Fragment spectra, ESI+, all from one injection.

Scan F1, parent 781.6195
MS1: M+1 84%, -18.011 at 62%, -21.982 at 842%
71.0730,4  86.0965,40(C5H12N+)  118.1227,7(C6H16NO+)  146.9819,44(C2H5NaO4P+)  558.5558,3  598.5532,100(C38H73NNaO2+)  722.5477,58(C40H78NNaO6P+ loss of C3H9N)  781.6219,32(C43H87N2NaO6P+ precursor)
ID: C43H87N2NaO6P+; most likely C43H87N2O6P as [M+Na]+. No structure assigned. Likely class: Sphingolipids. (p = 0.97). tR 19.2 min. Collision energy 32.

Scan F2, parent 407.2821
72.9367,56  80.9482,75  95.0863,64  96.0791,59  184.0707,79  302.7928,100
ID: No annotation. tR 19.2 min. Collision energy 32.

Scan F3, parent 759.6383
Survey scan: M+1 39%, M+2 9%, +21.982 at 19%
86.0965,8(C5H12N+)  124.9999,7(C2H6O4P+)  184.0735,100(C5H15NO4P+)
ID: Level 3: SM 38:1;O2 | C43H87N2O6P | [M+H]+. tR 19.2 min. Collision energy 32.

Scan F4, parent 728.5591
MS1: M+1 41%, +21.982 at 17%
67.0544,11(C5H7+)  69.0700,10(C5H9+)  81.0700,16(C6H9+)  95.0857,15(C7H11+)  109.1008,8(C8H13+)  294.3163,12(C20H40N+)  337.2740,100(C21H37O3+)  339.2892,21(C21H39O3+)  365.3043,14(C23H41O3+)  392.2926,26(C20H43NO4P+)
ID: Ion formula C41H79NO7P+; adduct and structure open. Likely class: Glycerophospholipids. (p = 1.00). tR 19.2 min. Collision energy 32.

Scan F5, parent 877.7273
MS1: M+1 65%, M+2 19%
67.0544,6(C5H7+)  81.0700,8(C6H9+)  95.0857,7(C7H11+)  573.4880,5  575.5030,5  595.4708,8  597.4844,7(C37H66NaO4+)  601.5250,5  623.5009,8(C39H68NaO4+)  877.7266,100(C55H98NaO6+ precursor)
ID: Best ion formula, uncertain: C55H98NaO6+. tR 19.2 min. Collision energy 32.

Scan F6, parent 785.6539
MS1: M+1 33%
86.0965,10(C5H12N+)  124.9999,7(C2H6O4P+)  184.0735,100(C5H15NO4P+)
ID: [M+H]+ of SM 40:2;O2, C45H89N2O6P (rule-based lipid annotation). tR 19.3 min. Collision energy 32.

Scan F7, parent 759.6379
86.0965,9(C5H12N+)  125.0001,6(C2H6O4P+)  184.0735,100(C5H15NO4P+)
ID: [M+H]+ of SM 38:1;O2, C43H87N2O6P. (p = 0.95). tR 19.3 min. Collision energy 32.

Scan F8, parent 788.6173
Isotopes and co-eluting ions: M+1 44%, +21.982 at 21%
86.0965,9(C5H12N+)  125.0000,6(C2H6O4P+)  184.0735,100(C5H15NO4P+)
ID: [M+H]+ of PC 36:1, C44H86NO8P (rule-based lipid annotation). tR 19.3 min. Collision energy 32.

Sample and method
Sample origin: Homo sapiens
Instrument: Thermo Q Exactive HF-X Orbitrap
Study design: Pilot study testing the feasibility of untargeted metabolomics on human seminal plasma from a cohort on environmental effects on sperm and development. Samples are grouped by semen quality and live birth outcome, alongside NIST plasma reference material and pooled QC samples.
Birth outcome: Not-live birth
Material: seminal plasma
Clinical group: low semen quality
Sample: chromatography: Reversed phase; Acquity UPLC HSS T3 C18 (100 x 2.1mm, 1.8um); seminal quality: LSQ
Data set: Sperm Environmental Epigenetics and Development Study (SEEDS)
